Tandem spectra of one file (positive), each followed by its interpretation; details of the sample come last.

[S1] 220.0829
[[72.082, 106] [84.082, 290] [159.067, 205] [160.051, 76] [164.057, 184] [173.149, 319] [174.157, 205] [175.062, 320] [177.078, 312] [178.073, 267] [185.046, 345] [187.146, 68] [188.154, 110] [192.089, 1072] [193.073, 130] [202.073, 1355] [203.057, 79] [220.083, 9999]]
C9H10N5O2+; most likely C9H9N5O2 as [M+H]+. No structure assigned. Class: Pteridines and derivatives. Observed at 9.5 min.
Assigned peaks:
- m/z 159.067 C8H7N4+ (loss of CH3NO2)
- m/z 160.051 C8H6N3O+ (loss of CH4N2O)
- m/z 164.057 C6H6N5O+ (loss of C3H4O)
- m/z 175.062 C8H7N4O+ (loss of CH3NO)
- m/z 177.078 C8H9N4O+ (loss of HNCO)
- m/z 178.073 C7H8N5O+ (loss of C2H2O)
- m/z 185.046 C9H5N4O+ (loss of H2O + NH3)
- m/z 192.089 C8H10N5O+ (loss of CO)
- m/z 193.073 C8H9N4O2+ (loss of HCN)
- m/z 202.073 C9H8N5O+ (loss of H2O)
- m/z 203.057 C9H7N4O2+ (loss of NH3)
- m/z 220.083 precursor
Candidates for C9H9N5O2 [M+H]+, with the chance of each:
- 2-amino-6-propanoyl-3H-pteridin-4-one, CCC(=O)c1cnc2nc(N)[nH]c(=O)c2n1, p=31%
- 2-amino-7-propanoyl-3H-pteridin-4-one, CCC(=O)c1cnc2c(=O)[nH]c(N)nc2n1, p=4%
- Nc1nc2n[nH]c(CC#CCO)c2c(=O)[nH]1, p=4%
- 2-amino-6-[(E)-prop-1-enyl]-3,8-dihydropteridine-4,7-dione, CC=Cc1nc2c(=O)[nH]c(N)nc2[nH]c1=O, p=4%
- something else, p=57%

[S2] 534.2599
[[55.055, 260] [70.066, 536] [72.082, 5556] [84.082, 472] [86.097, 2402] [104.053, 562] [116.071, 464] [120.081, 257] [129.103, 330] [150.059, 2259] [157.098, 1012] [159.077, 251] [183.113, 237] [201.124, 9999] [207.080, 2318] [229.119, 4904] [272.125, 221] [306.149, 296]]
Ion formula C22H40N5O8S+; adduct and structure open. Class: Polypeptides. Observed at 9.5 min.
Assigned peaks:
- m/z 70.066 C4H8N+
- m/z 72.082 C4H10N+
- m/z 84.082 C5H10N+
- m/z 86.097 C5H12N+
- m/z 104.053 C4H10NS+
- m/z 116.071 C5H10NO2+
- m/z 150.059 C5H12NO2S+
- m/z 157.098 C7H13N2O2+
- m/z 201.124 C9H17N2O3+
- m/z 229.119 C10H17N2O4+

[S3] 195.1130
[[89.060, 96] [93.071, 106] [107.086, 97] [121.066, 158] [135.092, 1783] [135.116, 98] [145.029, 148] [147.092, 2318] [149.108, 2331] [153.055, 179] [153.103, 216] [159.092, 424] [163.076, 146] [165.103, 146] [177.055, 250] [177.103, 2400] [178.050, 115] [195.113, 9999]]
Ion formula C10H15N2O2+; adduct and structure open. Observed at 9.5 min.
Assigned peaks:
- m/z 93.071 C7H9+ (loss of C3H6N2O2)
- m/z 107.086 C8H11+ (loss of C2H4N2O2)
- m/z 121.066 C8H9O+ (loss of C2H6N2O)
- m/z 135.092 C8H11N2+ (loss of C2H4O2)
- m/z 147.092 C9H11N2+ (loss of CH4O2)
- m/z 149.108 C9H13N2+ (loss of CH2O2)
- m/z 153.103 C8H13N2O+ (loss of C2H2O)
- m/z 159.092 C10H11N2+ (loss of 2 H2O)
- m/z 165.103 C9H13N2O+ (loss of CH2O)
- m/z 177.103 C10H13N2O+ (loss of H2O)
- m/z 195.113 precursor

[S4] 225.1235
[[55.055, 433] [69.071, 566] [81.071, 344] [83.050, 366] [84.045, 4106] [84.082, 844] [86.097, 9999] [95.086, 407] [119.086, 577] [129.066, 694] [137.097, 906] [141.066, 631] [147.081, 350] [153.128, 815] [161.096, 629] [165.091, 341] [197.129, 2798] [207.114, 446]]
Ion formula C11H17N2O3+; adduct and structure open. Observed at 9.5 min.
Assigned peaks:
- m/z 55.055 C4H7+ (loss of C7H10N2O3)
- m/z 69.071 C5H9+ (loss of C6H8N2O3)
- m/z 84.045 C4H6NO+ (loss of C7H11NO2)
- m/z 84.082 C5H10N+ (loss of C6H7NO3)
- m/z 86.097 C5H12N+ (loss of C6H5NO3)
- m/z 95.086 C7H11+ (loss of C4H6N2O3)
- m/z 119.086 C9H11+ (loss of C2H6N2O3)
- m/z 129.066 C5H9N2O2+ (loss of C6H8O)
- m/z 137.097 C9H13O+ (loss of C2H4N2O2)
- m/z 141.066 C6H9N2O2+ (loss of C5H8O)
- m/z 153.128 C10H17O+ (loss of CN2O2)
- m/z 197.129 C10H17N2O2+ (loss of CO)
- m/z 207.114 C11H15N2O2+ (loss of H2O)

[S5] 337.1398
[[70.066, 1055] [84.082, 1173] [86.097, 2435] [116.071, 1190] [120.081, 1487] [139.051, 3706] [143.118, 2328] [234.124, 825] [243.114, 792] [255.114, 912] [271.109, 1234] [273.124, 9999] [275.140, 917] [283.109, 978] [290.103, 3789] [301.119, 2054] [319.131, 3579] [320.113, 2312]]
Ion formula C16H21N2O6+; adduct and structure open. Observed at 9.5 min.
Assigned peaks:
- m/z 70.066 C4H8N+
- m/z 84.082 C5H10N+
- m/z 86.097 C5H12N+
- m/z 116.071 C5H10NO2+
- m/z 120.081 C8H10N+
- m/z 139.051 C6H7N2O2+ (loss of C10H14O4)
- m/z 143.118 C7H15N2O+ (loss of C9H6O5)
- m/z 243.114 C14H15N2O2+ (loss of C2H6O4)
- m/z 255.114 C15H15N2O2+ (loss of CH6O4)
- m/z 271.109 C15H15N2O3+ (loss of CH6O3)
- m/z 273.124 C15H17N2O3+ (loss of CH2O2 + H2O)
- m/z 275.140 C15H19N2O3+ (loss of CH2O3)
- m/z 283.109 C16H15N2O3+ (loss of 3 H2O)
- m/z 290.103 C15H16NO5+ (loss of CH5NO)
- m/z 301.119 C16H17N2O4+ (loss of 2 H2O)
- m/z 319.131 C16H19N2O5+ (loss of H2O)
- m/z 320.113 C16H18NO6+ (loss of NH3)

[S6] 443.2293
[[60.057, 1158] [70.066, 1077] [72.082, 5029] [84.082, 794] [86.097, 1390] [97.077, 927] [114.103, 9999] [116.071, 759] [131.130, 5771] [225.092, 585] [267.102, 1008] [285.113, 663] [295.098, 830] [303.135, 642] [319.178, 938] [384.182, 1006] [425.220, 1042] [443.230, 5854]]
C23H31N4O5+; most likely C23H30N4O5 as [M+H]+. No structure assigned. Observed at 9.6 min.
Assigned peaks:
- m/z 70.066 C4H8N+
- m/z 72.082 C4H10N+
- m/z 84.082 C5H10N+
- m/z 86.097 C5H12N+
- m/z 97.077 C5H9N2+
- m/z 114.103 C5H12N3+
- m/z 116.071 C5H10NO2+
- m/z 131.130 C5H15N4+
- m/z 225.092 C15H13O2+
- m/z 267.102 C17H15O3+ (loss of C6H16N4O2)
- m/z 285.113 C17H17O4+ (loss of C6H14N4O)
- m/z 295.098 C18H15O4+ (loss of C5H16N4O)
- m/z 303.135 C16H19N2O4+ (loss of C7H12N2O)
- m/z 319.178 C16H23N4O3+ (loss of C7H8O2)
- m/z 384.182 C22H26NO5+ (loss of CH5N3)
- m/z 425.220 C23H29N4O4+ (loss of H2O)
- m/z 443.230 precursor

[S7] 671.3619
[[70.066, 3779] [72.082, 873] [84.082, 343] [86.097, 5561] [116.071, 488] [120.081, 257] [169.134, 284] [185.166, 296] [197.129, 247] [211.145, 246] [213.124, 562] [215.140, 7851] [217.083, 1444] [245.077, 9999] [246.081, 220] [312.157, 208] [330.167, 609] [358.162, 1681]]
Ion formula C30H51N6O11+; adduct and structure open. Class: Polypeptides. Observed at 9.6 min.
Assigned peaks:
- m/z 70.066 C4H8N+
- m/z 72.082 C4H10N+
- m/z 86.097 C5H12N+
- m/z 116.071 C5H10NO2+
- m/z 213.124 C10H17N2O3+
- m/z 215.140 C10H19N2O3+
- m/z 217.083 C8H13N2O5+
- m/z 245.077 C9H13N2O6+
- m/z 330.167 C14H24N3O6+

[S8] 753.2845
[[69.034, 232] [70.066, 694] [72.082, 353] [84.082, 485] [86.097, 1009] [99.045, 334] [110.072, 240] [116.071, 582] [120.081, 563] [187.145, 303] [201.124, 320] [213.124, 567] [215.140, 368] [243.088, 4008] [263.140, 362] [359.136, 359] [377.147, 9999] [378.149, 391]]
Ion formula C34H41N8O12+; adduct and structure open. Class: Pteridines and derivatives. Observed at 9.6 min.
Assigned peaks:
- m/z 70.066 C4H8N+
- m/z 84.082 C5H10N+
- m/z 86.097 C5H12N+
- m/z 116.071 C5H10NO2+
- m/z 120.081 C8H10N+
- m/z 213.124 C10H17N2O3+

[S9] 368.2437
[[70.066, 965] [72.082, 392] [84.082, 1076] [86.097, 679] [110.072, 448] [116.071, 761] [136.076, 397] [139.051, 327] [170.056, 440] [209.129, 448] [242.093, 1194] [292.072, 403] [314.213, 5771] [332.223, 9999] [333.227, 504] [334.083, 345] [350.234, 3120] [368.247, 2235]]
Ion formula C20H34NO5+; adduct and structure open. Observed at 9.6 min.
Assigned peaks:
- m/z 70.066 C4H8N+
- m/z 84.082 C5H10N+
- m/z 86.097 C5H12N+
- m/z 116.071 C5H10NO2+
- m/z 314.213 C20H28NO2+ (loss of 3 H2O)
- m/z 332.223 C20H30NO3+ (loss of 2 H2O)
- m/z 350.234 C20H32NO4+ (loss of H2O)
- m/z 368.247 precursor

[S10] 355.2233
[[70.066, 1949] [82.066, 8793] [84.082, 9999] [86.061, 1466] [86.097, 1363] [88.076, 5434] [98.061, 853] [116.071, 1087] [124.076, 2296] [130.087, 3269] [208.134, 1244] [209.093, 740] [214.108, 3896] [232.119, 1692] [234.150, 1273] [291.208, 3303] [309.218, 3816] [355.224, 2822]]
Ion formula C18H31N2O5+; adduct and structure open. Observed at 9.7 min.
Assigned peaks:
- m/z 70.066 C4H8N+
- m/z 82.066 C5H8N+
- m/z 84.082 C5H10N+
- m/z 86.061 C4H8NO+
- m/z 86.097 C5H12N+
- m/z 88.076 C4H10NO+
- m/z 98.061 C5H8NO+
- m/z 116.071 C5H10NO2+
- m/z 124.076 C7H10NO+
- m/z 130.087 C6H12NO2+
- m/z 208.134 C12H18NO2+ (loss of C6H13NO3)
- m/z 209.093 C10H13N2O3+ (loss of C8H18O2)
- m/z 214.108 C10H16NO4+ (loss of C8H15NO)
- m/z 232.119 C10H18NO5+ (loss of C8H13N)
- m/z 234.150 C14H20NO2+ (loss of C4H11NO3)
- m/z 291.208 C17H27N2O2+ (loss of CH2O2 + H2O)
- m/z 309.218 C17H29N2O3+ (loss of CH2O2)
- m/z 355.224 precursor

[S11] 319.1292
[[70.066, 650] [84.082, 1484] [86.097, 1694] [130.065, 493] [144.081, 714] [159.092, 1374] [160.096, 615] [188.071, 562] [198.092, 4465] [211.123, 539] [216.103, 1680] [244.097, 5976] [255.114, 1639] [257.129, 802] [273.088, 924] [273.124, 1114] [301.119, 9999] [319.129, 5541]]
C16H19N2O5+; most likely C16H18N2O5 as [M+H]+. No structure assigned. Observed at 9.7 min.
Assigned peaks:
- m/z 70.066 C4H8N+
- m/z 84.082 C5H10N+
- m/z 86.097 C5H12N+
- m/z 130.065 C9H8N+ (loss of C7H11NO5)
- m/z 144.081 C10H10N+ (loss of C6H9NO5)
- m/z 159.092 C10H11N2+ (loss of C6H8O5)
- m/z 188.071 C11H10NO2+ (loss of C5H9NO3)
- m/z 198.092 C13H12NO+ (loss of C3H7NO4)
- m/z 211.123 C14H15N2+ (loss of C2H4O5)
- m/z 216.103 C13H14NO2+ (loss of C3H5NO3)
- m/z 244.097 C14H14NO3+ (loss of C2H5NO2)
- m/z 255.114 C15H15N2O2+ (loss of CH2O2 + H2O)
- m/z 257.129 C15H17N2O2+ (loss of CH2O3)
- m/z 273.088 C14H13N2O4+ (loss of C2H6O)
- m/z 273.124 C15H17N2O3+ (loss of CH2O2)
- m/z 301.119 C16H17N2O4+ (loss of H2O)
- m/z 319.129 precursor

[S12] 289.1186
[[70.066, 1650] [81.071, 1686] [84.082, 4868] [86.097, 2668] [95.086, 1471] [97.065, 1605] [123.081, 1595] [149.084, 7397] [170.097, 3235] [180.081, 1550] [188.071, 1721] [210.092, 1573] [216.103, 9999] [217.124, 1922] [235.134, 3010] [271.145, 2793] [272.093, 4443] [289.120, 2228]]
C15H17N2O4+; most likely C15H16N2O4 as [M+H]+. No structure assigned. Observed at 9.7 min.
Assigned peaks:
- m/z 70.066 C4H8N+
- m/z 81.071 C6H9+
- m/z 84.082 C5H10N+
- m/z 86.097 C5H12N+
- m/z 95.086 C7H11+ (loss of C8H6N2O4)
- m/z 97.065 C6H9O+ (loss of C9H8N2O3)
- m/z 123.081 C8H11O+ (loss of C7H6N2O3)
- m/z 149.084 C9H11NO+•
- m/z 170.097 C12H12N+ (loss of C3H5NO4)
- m/z 180.081 C13H10N+ (loss of C2H7NO4)
- m/z 188.071 C11H10NO2+ (loss of C4H7NO2)
- m/z 210.092 C14H12NO+ (loss of CH5NO3)
- m/z 216.103 C13H14NO2+ (loss of C2H3NO2)
- m/z 217.124 C14H17O2+ (loss of CN2O2)
- m/z 272.093 C15H14NO4+ (loss of NH3)
- m/z 289.120 precursor
Candidates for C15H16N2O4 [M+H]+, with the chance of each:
- O=C(O)CCC1NC(C(=O)O)Cc2c1[nH]c1ccccc21, p=38%
- something else, p=62%

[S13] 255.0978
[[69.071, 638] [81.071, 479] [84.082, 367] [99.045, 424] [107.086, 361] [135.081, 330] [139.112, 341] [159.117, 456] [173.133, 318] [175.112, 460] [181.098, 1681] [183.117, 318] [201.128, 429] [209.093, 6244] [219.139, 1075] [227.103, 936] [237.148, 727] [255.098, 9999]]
Tentative composition C11H15N2O5+. Observed at 9.7 min.
Assigned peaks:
- m/z 69.071 C5H9+ (loss of C6H6N2O5)
- m/z 81.071 C6H9+ (loss of C5H6N2O5)
- m/z 84.082 C5H10N+ (loss of C6H5NO5)
- m/z 99.045 C5H7O2+ (loss of C6H8N2O3)
- m/z 107.086 C8H11+ (loss of C3H4N2O5)
- m/z 135.081 C9H11O+ (loss of C2H4N2O4)
- m/z 139.112 C9H15O+ (loss of C2N2O4)
- m/z 181.098 C9H13N2O2+ (loss of C2H2O3)
- m/z 209.093 C10H13N2O3+ (loss of CH2O2)
- m/z 227.103 C10H15N2O4+ (loss of CO)
- m/z 255.098 precursor

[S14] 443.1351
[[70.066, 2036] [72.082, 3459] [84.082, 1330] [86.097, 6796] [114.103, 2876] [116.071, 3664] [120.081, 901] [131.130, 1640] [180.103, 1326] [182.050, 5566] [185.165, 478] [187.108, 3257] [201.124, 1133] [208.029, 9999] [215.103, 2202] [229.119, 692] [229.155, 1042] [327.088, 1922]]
C16H23N6O7S+; most likely C16H22N6O7S as [M+H]+. No structure assigned. Class: Purine nucleosides. Observed at 9.7 min.
Assigned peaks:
- m/z 70.066 C4H8N+
- m/z 72.082 C4H10N+
- m/z 84.082 C5H10N+
- m/z 86.097 C5H12N+
- m/z 114.103 C5H12N3+
- m/z 116.071 C5H10NO2+
- m/z 120.081 C8H10N+
- m/z 131.130 C5H15N4+
- m/z 180.103 C10H14NO2+
- m/z 182.050 C6H8N5S+
- m/z 187.108 C8H15N2O3+
- m/z 201.124 C9H17N2O3+
- m/z 215.103 C9H15N2O4+
- m/z 229.119 C10H17N2O4+
- m/z 327.088 C11H15N6O4S+ (loss of C5H8O3)
Candidates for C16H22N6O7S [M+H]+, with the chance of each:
- CSc1nc(NC(=O)NC(C(=O)O)C(C)O)c2ncn(C3CC(O)C(CO)O3)c2n1 (in silico), p=22%
- something else, p=78%

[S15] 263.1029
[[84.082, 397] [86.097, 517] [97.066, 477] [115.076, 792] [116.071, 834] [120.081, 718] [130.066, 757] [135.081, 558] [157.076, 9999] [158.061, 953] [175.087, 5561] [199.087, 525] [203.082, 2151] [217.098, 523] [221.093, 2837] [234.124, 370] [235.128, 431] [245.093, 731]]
C13H15N2O4+; most likely C13H14N2O4 as [M+H]+. No structure assigned. Observed at 9.7 min.
Assigned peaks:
- m/z 97.066 C6H9O+ (loss of C7H6N2O3)
- m/z 115.076 C6H11O2+ (loss of C7H4N2O2)
- m/z 116.071 C5H10NO2+ (loss of C8H5NO2)
- m/z 120.081 C8H10N+ (loss of C5H5NO4)
- m/z 130.066 C9H8N+ (loss of C4H7NO4)
- m/z 135.081 C9H11O+ (loss of C4H4N2O3)
- m/z 157.076 C10H9N2+ (loss of C3H6O4)
- m/z 158.061 C10H8NO+ (loss of C3H7NO3)
- m/z 175.087 C10H11N2O+ (loss of C3H4O3)
- m/z 199.087 C12H11N2O+ (loss of CH2O2 + H2O)
- m/z 203.082 C11H11N2O2+ (loss of C2H4O2)
- m/z 217.098 C12H13N2O2+ (loss of CH2O2)
- m/z 221.093 C11H13N2O3+ (loss of C2H2O)
- m/z 245.093 C13H13N2O3+ (loss of H2O)
Candidates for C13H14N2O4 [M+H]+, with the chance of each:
- CC(=O)N1C(C(=O)O)CC2(O)c3ccccc3NC12, p=22%
- 2-acetamido-3-(2-oxo-1,3-dihydroindol-3-yl)propanoic acid, CC(=O)NC(CC1C(=O)Nc2ccccc21)C(=O)O, p=6%
- 2-[acetyl(hydroxy)amino]-3-(1H-indol-3-yl)propanoic acid, CC(=O)N(O)C(Cc1c[nH]c2ccccc12)C(=O)O, p=3%
- something else, p=69%

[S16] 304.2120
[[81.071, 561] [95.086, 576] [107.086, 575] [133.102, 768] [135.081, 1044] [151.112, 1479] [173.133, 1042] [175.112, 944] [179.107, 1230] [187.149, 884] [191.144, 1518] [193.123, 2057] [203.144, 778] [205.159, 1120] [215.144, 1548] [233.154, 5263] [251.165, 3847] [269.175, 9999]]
C15H30NO5+; most likely C15H26O5 as [M+NH4]+. No structure assigned. Observed at 9.8 min.
Assigned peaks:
- m/z 81.071 C6H9+
- m/z 95.086 C7H11+
- m/z 107.086 C8H11+ (loss of C7H19NO5)
- m/z 133.102 C10H13+ (loss of C5H17NO5)
- m/z 135.081 C9H11O+ (loss of C6H19NO4)
- m/z 151.112 C10H15O+ (loss of C5H15NO4)
- m/z 173.133 C13H17+ (loss of C2H13NO5)
- m/z 175.112 C12H15O+ (loss of C3H15NO4)
- m/z 187.149 C14H19+ (loss of CH11NO5)
- m/z 191.144 C13H19O+ (loss of C2H11NO4)
- m/z 193.123 C12H17O2+ (loss of C3H13NO3)
- m/z 203.144 C14H19O+ (loss of CH11NO4)
- m/z 205.159 C14H21O+ (loss of CH9NO4)
- m/z 215.144 C15H19O+ (loss of H11NO4)
- m/z 233.154 C15H21O2+ (loss of H9NO3)
- m/z 251.165 C15H23O3+ (loss of 2 H2O + NH3)
- m/z 269.175 C15H25O4+ (loss of H2O + NH3)

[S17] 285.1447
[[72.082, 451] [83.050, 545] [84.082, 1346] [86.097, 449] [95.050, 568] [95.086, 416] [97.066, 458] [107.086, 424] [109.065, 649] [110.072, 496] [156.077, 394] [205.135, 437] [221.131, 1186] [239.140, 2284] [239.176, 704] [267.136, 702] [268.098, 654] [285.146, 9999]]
Tentative composition C13H21N2O5+. Observed at 9.8 min.
Assigned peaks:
- m/z 72.082 C4H10N+
- m/z 83.050 C5H7O+
- m/z 84.082 C5H10N+
- m/z 86.097 C5H12N+ (loss of C8H9NO5)
- m/z 95.050 C6H7O+ (loss of C7H14N2O4)
- m/z 95.086 C7H11+ (loss of C6H10N2O5)
- m/z 97.066 C6H9O+ (loss of C7H12N2O4)
- m/z 107.086 C8H11+ (loss of C5H10N2O5)
- m/z 109.065 C7H9O+ (loss of C6H12N2O4)
- m/z 205.135 C12H17N2O+ (loss of CH4O4)
- m/z 221.131 C12H17N2O2+ (loss of CH2O2 + H2O)
- m/z 239.140 C12H19N2O3+ (loss of CH2O2)
- m/z 267.136 C13H19N2O4+ (loss of H2O)
- m/z 285.146 precursor

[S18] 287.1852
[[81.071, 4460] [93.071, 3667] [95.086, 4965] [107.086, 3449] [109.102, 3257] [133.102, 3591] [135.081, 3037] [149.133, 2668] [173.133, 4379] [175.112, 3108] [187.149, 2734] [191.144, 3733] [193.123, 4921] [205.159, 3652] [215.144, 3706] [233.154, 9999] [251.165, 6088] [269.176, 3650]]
C15H27O5+; most likely C15H26O5 as [M+H]+. No structure assigned. Observed at 9.8 min.
Assigned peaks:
- m/z 81.071 C6H9+
- m/z 93.071 C7H9+ (loss of C8H18O5)
- m/z 95.086 C7H11+ (loss of C8H16O5)
- m/z 107.086 C8H11+ (loss of C7H16O5)
- m/z 109.102 C8H13+ (loss of C7H14O5)
- m/z 133.102 C10H13+ (loss of C5H14O5)
- m/z 135.081 C9H11O+ (loss of C6H16O4)
- m/z 149.133 C11H17+ (loss of C4H10O5)
- m/z 173.133 C13H17+ (loss of C2H10O5)
- m/z 175.112 C12H15O+ (loss of C3H12O4)
- m/z 187.149 C14H19+ (loss of CH8O5)
- m/z 191.144 C13H19O+ (loss of C2H8O4)
- m/z 193.123 C12H17O2+ (loss of C3H10O3)
- m/z 205.159 C14H21O+ (loss of CH6O4)
- m/z 215.144 C15H19O+ (loss of H8O4)
- m/z 233.154 C15H21O2+ (loss of 3 H2O)
- m/z 251.165 C15H23O3+ (loss of 2 H2O)
- m/z 269.176 C15H25O4+ (loss of H2O)

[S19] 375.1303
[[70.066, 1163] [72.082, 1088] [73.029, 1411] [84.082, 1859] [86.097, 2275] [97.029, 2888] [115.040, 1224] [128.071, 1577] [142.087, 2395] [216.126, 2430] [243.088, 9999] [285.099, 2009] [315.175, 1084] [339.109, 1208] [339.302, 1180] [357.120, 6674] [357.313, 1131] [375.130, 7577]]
C17H19N4O6+; most likely C17H18N4O6 as [M+H]+. No structure assigned. Class: Pteridines and derivatives. Observed at 9.8 min.
Assigned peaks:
- m/z 70.066 C4H8N+
- m/z 72.082 C4H10N+
- m/z 73.029 C3H5O2+
- m/z 84.082 C5H10N+
- m/z 86.097 C5H12N+
- m/z 97.029 C5H5O2+
- m/z 115.040 C5H7O3+
- m/z 128.071 C6H10NO2+
- m/z 142.087 C7H12NO2+
- m/z 216.126 C13H16N2O+•
- m/z 243.088 C12H11N4O2+ (loss of C5H8O4)
- m/z 285.099 C14H13N4O3+ (loss of C3H6O3)
- m/z 339.109 C17H15N4O4+ (loss of 2 H2O)
- m/z 357.120 C17H17N4O5+ (loss of H2O)
- m/z 375.130 precursor
Candidates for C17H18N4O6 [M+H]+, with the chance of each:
- Vitamin B2 aldehyde, Cc1cc2nc3c(=O)[nH]c(=O)nc-3n(CC(O)C(O)C(O)C=O)c2cc1C, p=21%
- Cc1cc2nc3c(=O)[nH]c(=O)nc-3n(CC3OC(O)C(O)C3O)c2cc1C, p=14%
- something else, p=65%

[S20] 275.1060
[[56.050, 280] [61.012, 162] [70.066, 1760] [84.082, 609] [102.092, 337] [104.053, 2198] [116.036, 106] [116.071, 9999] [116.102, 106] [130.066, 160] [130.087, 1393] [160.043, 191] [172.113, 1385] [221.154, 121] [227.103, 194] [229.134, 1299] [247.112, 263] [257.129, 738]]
C11H19N2O4S+; most likely C11H18N2O4S as [M+H]+. No structure assigned. Class: Carboxylic acids and derivatives. Observed at 9.9 min.
Assigned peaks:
- m/z 70.066 C4H8N+
- m/z 84.082 C5H10N+ (loss of C6H9NO4S)
- m/z 104.053 C4H10NS+ (loss of C7H9NO4)
- m/z 116.071 C5H10NO2+ (loss of C6H9NO2S)
- m/z 130.087 C6H12NO2+ (loss of C5H7NO2S)
Candidates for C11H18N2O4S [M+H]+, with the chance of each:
- CSCCC(NC=O)C(=O)N1CCCC1C(=O)O (in silico), p=23%
- something else, p=77%

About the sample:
Organism: Mus musculus
Instrument: Q-Exactive
Study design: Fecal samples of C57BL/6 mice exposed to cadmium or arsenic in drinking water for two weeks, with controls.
Strain: C57BL/6
Method: nanoLC Q-Exactive positive DDA
Time: 2 weeks exposure
Material: feces
Medium: drinking water
Dataset: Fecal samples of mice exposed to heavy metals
